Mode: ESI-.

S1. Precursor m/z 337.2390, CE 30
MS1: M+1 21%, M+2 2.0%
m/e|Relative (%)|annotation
68.0941|1|
165.1285|1|C11H17O-
171.1027|17|C9H15O3-
251.1652|5|C15H23O3- (C5H10O lost)
319.2281|10|C20H31O3- (H2O lost)
337.2387|100|C20H33O4- (precursor)
Which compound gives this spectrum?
Composition C20H33O4-; not identified further. Confidence 1.00. Retention 13.4 min.

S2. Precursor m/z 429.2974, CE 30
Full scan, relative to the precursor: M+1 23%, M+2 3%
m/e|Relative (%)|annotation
68.0669|9|
74.0248|21|C2H4NO2-
87.0564|30|C3H7N2O-
98.0245|6|C4H4NO2-
99.0564|40|C4H7N2O-
104.0353|6|C3H6NO3-
116.0351|3|C4H6NO3-
117.0673|10|C4H9N2O2-
129.0670|14|C5H9N2O2-
131.0462|6|C4H7N2O3-
141.0669|23|C6H9N2O2-
159.0778|5|C6H11N2O3-
173.0567|20|C6H9N2O4-
342.2657|4|C19H36NO4- (C3H5NO2 lost)
381.2733|3|
399.2863|20|C21H39N2O5- (CH2O lost)
400.2874|2|
429.2973|100|C22H41N2O6- (precursor)
Best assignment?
Likely formula C22H42N2O6 ([M-H]-, ion C22H41N2O6-). Likely class: Carboxylic acids and derivatives. Confidence 1.00. Retention 13.4 min.
Ranked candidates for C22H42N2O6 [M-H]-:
N-3-hydroxy-13-methyl-hexadecanoyl glycyl-serine, CC(C)CCCCCCCCCCCC(O)CC(=O)NCC(=O)NC(CO)C(=O)O (0.24)
CCCCCCCCCCCCCCC(O)CC(=O)NCC(=O)NC(CO)C(=O)O (in silico) (0.08)
something else (0.68)

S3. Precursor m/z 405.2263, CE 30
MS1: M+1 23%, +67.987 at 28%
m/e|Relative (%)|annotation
56.9958|4|H2NaO2-
171.1030|5|C9H15O3-
180.9707|4|
251.1662|15|C15H23O3-
252.9807|4|
273.1470|7|C15H22NaO3-
291.1590|14|C17H23O4-
319.2287|6|C20H31O3- (CH3NaO3 lost)
335.1496|9|
337.2386|100|C20H33O4- (CHNaO2 lost)
338.2423|11|
359.2216|12|C20H32NaO4- (CH2O2 lost)
405.2253|64|C21H34NaO6- (precursor)
Identity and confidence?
Composition C21H34NaO6-; not identified further. This ion alone may not settle the call. Confidence 0.96. Retention 13.4 min.

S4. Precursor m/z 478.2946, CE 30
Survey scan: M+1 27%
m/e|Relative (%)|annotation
78.9591|9|O3P-
140.0118|5|C2H7NO4P-
196.0383|10|C5H11NO5P-
281.2487|100|C18H33O2-
282.2534|5|
478.2938|56|C23H45NO7P- (precursor)
What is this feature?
Lipid: LPE 18:1 (C23H46NO7P, [M-H]-). Retention 13.5 min.

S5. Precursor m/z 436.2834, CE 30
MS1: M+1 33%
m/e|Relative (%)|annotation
78.9590|48|O3P-
140.0117|25|C2H7NO4P-
152.9958|5|C3H6O5P-
196.0379|36|C5H11NO5P-
239.2380|26|C16H31O-
375.2301|4|C19H36O5P- (C2H7NO lost)
391.2869|2|
436.2831|100|C21H43NO6P- (precursor)
Which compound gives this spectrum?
Composition C21H43NO6P-; not identified further. Likely class: Glycerophospholipids. Confidence 1.00. Retention 13.5 min.

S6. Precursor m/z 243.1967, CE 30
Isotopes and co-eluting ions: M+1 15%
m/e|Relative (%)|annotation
59.0139|100|C2H3O2-
84.9909|5|
243.1968|55|C14H27O3- (precursor)
Which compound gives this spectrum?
Likely formula C14H28O3 ([M-H]-, ion C14H27O3-). Confidence 0.97. Retention 13.5 min.
Ranked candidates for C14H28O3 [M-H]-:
hydroxytetradecanoate, CCCCCCCCCCCC(O)CC(=O)O (0.21)
something else (0.79)

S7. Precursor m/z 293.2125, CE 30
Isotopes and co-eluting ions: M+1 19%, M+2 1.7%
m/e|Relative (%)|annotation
57.0343|1|
59.0137|3|
96.9600|2|
113.0971|15|C7H13O-
136.9806|2|
139.1130|1|C9H15O-
167.1072|2|C10H15O2-
177.1281|1|C12H17O-
179.1073|2|C11H15O2-
180.9471|2|
180.9700|2|
195.1386|3|C12H19O2- (C6H10O lost)
220.1459|1|
221.1543|2|C14H21O2- (C4H8O lost)
224.9383|2|
236.1049|2|
249.2232|1|C17H29O- (CO2 lost)
293.2121|100|C18H29O3- (precursor)
Best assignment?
C18H30O3, [M-H]-: FA 18:3;O or an isomer (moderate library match). (fatty acid). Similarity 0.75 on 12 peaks. Retention 13.5 min.

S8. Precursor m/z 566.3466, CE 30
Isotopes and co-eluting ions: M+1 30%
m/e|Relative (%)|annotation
78.9590|9|O3P-
224.0694|9|C7H15NO5P-
281.2484|100|C18H33O2-
282.2522|7|
506.3252|78|C25H49NO7P- (C2H4O2 lost)
507.3284|9|
566.3456|6|C27H53NO9P- (precursor)
Annotation?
Lipid: LPC 18:1 (C26H52NO7P, [M+HCOO]-). The chain is known only by its carbons and double bonds. Retention 13.5 min.

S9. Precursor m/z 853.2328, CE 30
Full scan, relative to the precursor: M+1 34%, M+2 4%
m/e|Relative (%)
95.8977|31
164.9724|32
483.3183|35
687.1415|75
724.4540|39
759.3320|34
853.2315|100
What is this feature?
Unassigned. Retention 13.5 min.

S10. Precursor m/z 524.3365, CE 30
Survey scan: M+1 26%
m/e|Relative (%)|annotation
78.9591|29|O3P-
152.9961|8|C3H6O5P-
168.0439|8|C4H11NO4P-
224.0693|16|C7H15NO5P-
239.2386|13|C16H31O-
464.3145|100|C23H47NO6P- (C2H4O2 lost)
465.3182|7|
524.3440|5|
What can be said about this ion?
Composition C25H51NO8P-; not identified further. Likely class: Glycerophospholipids. Confidence 0.99. Retention 13.5 min.

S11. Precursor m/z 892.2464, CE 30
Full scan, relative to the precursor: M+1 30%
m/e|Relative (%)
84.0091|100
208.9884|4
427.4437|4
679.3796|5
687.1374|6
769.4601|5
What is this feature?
Not annotated. Retention 13.5 min.

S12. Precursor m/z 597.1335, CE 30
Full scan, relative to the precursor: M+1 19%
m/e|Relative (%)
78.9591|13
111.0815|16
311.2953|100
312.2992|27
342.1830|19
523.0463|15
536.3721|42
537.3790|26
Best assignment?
Unassigned. Retention 13.6 min.

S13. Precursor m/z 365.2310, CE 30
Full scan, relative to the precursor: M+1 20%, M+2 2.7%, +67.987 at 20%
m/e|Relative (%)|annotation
185.1181|16|C10H17O3-
297.2435|100|C18H33O3- (CHNaO2 lost)
298.2473|6|
365.2308|62|C19H34NaO5- (precursor)
Annotation?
Composition C19H34NaO5-; not identified further. This ion alone may not settle the call. Confidence 0.98. Retention 13.6 min.

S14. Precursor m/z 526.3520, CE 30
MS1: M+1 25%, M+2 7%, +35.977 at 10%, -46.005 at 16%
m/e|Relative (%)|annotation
78.9592|26|O3P-
168.0432|14|C4H11NO4P-
377.2486|7|
466.3305|100|C23H49NO6P- (C2H4O2 lost)
466.3979|5|
467.3344|10|
526.3528|6|C25H53NO8P- (precursor)
Annotation?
Composition C25H53NO8P-; not identified further. Likely class: Glycerophospholipids. Confidence 0.99. Retention 13.6 min.

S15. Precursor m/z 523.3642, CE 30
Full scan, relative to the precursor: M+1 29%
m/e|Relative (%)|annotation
78.9589|21|
96.9601|22|
152.9960|44|
162.0685|38|C10H10O2-•
177.0924|64|C11H13O2-
345.0128|20|
403.9999|22|
429.2938|20|
433.6552|20|
464.3140|74|C27H44O6-•
477.3590|89|C29H49O5- (CH2O2 lost)
523.3660|100|C30H51O7- (precursor)
Identity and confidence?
Composition C30H51O7-; not identified further. Confidence 0.98. Retention 13.6 min.

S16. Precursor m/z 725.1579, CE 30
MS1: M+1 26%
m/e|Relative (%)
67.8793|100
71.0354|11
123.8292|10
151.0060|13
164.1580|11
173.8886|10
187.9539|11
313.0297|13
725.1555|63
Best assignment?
No confident match or formula. Retention 13.6 min.

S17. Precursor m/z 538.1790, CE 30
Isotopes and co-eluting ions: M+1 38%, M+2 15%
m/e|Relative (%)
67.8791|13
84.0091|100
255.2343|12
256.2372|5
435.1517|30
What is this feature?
Not annotated. Retention 13.6 min.

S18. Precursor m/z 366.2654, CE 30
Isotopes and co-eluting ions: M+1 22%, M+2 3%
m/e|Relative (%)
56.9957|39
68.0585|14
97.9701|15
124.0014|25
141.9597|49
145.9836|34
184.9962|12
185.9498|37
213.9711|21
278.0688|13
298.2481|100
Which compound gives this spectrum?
Unassigned. Retention 13.6 min.

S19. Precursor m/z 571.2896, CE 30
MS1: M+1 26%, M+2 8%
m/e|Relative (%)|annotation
78.9590|22|O3P-
96.9695|4|H2O4P-
152.9959|52|C3H6O5P-
241.0117|33|C6H10O8P-
255.2331|66|C16H31O2-
256.2367|6|
315.0485|11|C9H16O10P-
391.2259|3|C19H36O6P-
571.2888|100|C25H48O12P- (precursor)
Best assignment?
Lipid: LPI 16:0 (C25H49O12P, [M-H]-). The spectrum gives chain length, not branching or attachment site. Retention 13.6 min.

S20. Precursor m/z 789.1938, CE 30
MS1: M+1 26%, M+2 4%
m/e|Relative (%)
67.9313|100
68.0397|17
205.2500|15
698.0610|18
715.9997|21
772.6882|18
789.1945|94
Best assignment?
Unassigned. Retention 13.6 min.

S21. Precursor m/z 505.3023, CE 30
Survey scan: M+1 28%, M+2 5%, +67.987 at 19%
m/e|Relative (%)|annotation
59.0139|5|C2H3O2-
71.0140|11|C3H3O2-
75.0085|6|C2H3O3-
85.0293|10|C4H5O2-
95.0135|4|C5H3O2-
99.0086|11|C4H3O3-
111.0084|5|C5H3O3-
113.0244|26|C5H5O3-
249.0621|18|C9H13O8-
255.2330|74|C16H31O2-
256.2363|4|
267.0723|5|C9H15O9-
505.3000|100|C25H45O10- (precursor)
What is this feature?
Composition C25H45O10-; not identified further. Likely class: Fatty Acyls. Confidence 0.99. Retention 13.6 min.

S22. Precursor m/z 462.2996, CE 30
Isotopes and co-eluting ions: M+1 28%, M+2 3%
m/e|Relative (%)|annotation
78.9590|41|O3P-
140.0117|27|C2H7NO4P-
152.9957|3|C3H6O5P-
196.0380|35|C5H11NO5P-
265.2535|19|C18H33O-
401.2434|4|
462.2986|100|C23H45NO6P- (precursor)
Which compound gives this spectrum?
Composition C23H45NO6P-; not identified further. Likely class: Glycerophospholipids. Confidence 1.00. Retention 13.7 min.

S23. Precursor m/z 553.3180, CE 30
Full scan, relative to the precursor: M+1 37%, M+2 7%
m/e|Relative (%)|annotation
56.0765|1|
67.0425|1|
78.9589|1|
131.1336|1|
135.0451|6|C8H7O2-
161.0246|10|C9H5O3-
179.0349|13|C9H7O4-
269.2497|4|
294.0273|1|
390.9832|1|
396.3641|1|
494.3255|2|
535.3082|7|C33H43O6- (H2O lost)
553.3170|100|C33H45O7- (precursor)
Best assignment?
Likely formula C33H46O7 ([M-H]-, ion C33H45O7-). Likely class: Steroids and steroid derivatives. Confidence 0.96. Retention 13.7 min.
Ranked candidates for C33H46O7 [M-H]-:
CC(CCC(=O)O)C1CCC2C3C(O)CC4CC(OC(=O)C=Cc5ccc(O)c(O)c5)CCC4(C)C3CCC12C (in silico) (0.13)
CC(CCC(=O)O)C1CCC2C3CCC4CC(OC(=O)C=Cc5ccc(O)c(O)c5)CCC4(C)C3CC(O)C12C (in silico) (0.05)
something else (0.82)

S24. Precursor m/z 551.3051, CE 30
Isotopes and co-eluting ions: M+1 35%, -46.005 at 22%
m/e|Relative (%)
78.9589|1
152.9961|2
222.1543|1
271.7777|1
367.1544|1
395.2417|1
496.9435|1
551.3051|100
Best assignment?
Unknown. Retention 13.7 min.

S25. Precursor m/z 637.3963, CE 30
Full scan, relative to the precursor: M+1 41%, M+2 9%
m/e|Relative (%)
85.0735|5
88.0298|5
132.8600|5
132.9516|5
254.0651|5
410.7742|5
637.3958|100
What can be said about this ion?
Not annotated. Retention 13.8 min.

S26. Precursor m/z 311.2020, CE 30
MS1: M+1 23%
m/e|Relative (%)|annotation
149.0970|69|C10H13O-
311.2019|100|C21H27O2- (precursor)
Best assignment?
Likely formula C21H28O2 ([M-H]-, ion C21H27O2-). Likely class: Benzene and substituted derivatives. Confidence 1.00. Retention 13.8 min.
Ranked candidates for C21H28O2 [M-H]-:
4-tert-butyl-2-[(5-tert-butyl-2-hydroxyphenyl)methyl]phenol, CC(C)(C)c1ccc(O)c(Cc2cc(C(C)(C)C)ccc2O)c1 (0.13)
Cc1ccc(C(C)C)c(O)c1Cc1c(C)ccc(C(C)C)c1O (0.09)
2-tert-butyl-6-[(3-tert-butyl-2-hydroxyphenyl)methyl]phenol, CC(C)(C)c1cccc(Cc2cccc(C(C)(C)C)c2O)c1O (0.05)
4-butan-2-yl-2-[(5-butan-2-yl-2-hydroxyphenyl)methyl]phenol, CCC(C)c1ccc(O)c(Cc2cc(C(C)CC)ccc2O)c1 (0.04)
Cc1cc(Cc2cc(C)c(C(C)C)cc2O)c(O)cc1C(C)C (0.03)
something else (0.66)

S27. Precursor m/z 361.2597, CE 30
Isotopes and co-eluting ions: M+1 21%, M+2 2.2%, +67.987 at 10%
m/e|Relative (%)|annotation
57.0344|2|C3H5O-
59.0136|4|C2H3O2-
61.0295|1|C2H5O2-
72.9931|13|C2HO3-
75.0084|3|C2H3O3-
101.0243|24|C4H5O3-
155.1442|7|C10H19O-
361.2596|100|C19H37O6- (precursor)
What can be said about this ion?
Likely formula C19H38O6 ([M-H]-, ion C19H37O6-). Likely class: Carboxylic acids and derivatives. Confidence 1.00. Retention 13.8 min.
Ranked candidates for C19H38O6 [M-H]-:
2-[2-[2-(2-undecoxyethoxy)ethoxy]ethoxy]acetic acid, CCCCCCCCCCCOCCOCCOCCOCC(=O)O (0.15)
CCCCCCCCCCOCCCOCCOCCOCC(=O)O (in silico) (0.14)
something else (0.71)

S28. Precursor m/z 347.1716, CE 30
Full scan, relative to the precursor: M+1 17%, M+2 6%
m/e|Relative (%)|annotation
217.0718|12|C9H13O6-
285.1345|7|C14H21O6- (C2H6O2 lost)
301.1661|100|C15H25O6- (CH2O2 lost)
302.1682|9|
What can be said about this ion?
The ion is best explained as C16H27O8-. Retention 13.8 min.

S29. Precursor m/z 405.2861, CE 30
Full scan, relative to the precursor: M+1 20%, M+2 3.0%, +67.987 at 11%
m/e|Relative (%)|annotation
56.9957|4|
72.9931|11|C2HO3-
73.0294|3|C3H5O2-
75.0086|3|C2H3O3-
75.0451|4|C3H7O2-
101.0244|17|C4H5O3-
124.0016|3|
136.9801|2|
145.9842|2|
155.1443|8|C10H19O-
157.1600|3|C10H21O-
180.9714|2|
201.1504|2|C11H21O3-
252.9826|4|
296.9733|2|
359.2772|2|
369.0249|2|
405.2857|100|C21H41O7- (precursor)
What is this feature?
Likely formula C21H42O7 ([M-H]-, ion C21H41O7-). Likely class: Carboxylic acids and derivatives. Confidence 0.96. Retention 13.9 min.
Ranked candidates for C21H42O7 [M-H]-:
CCCCCCCCCCCOCCOCCOCCOCCOCC(=O)O (0.25)
CCCCCCCCCCOCCCOCCOCCOCCOCC(=O)O (in silico) (0.13)
something else (0.62)

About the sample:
Mass spectrometer: Thermo Scientific Q Exactive Plus
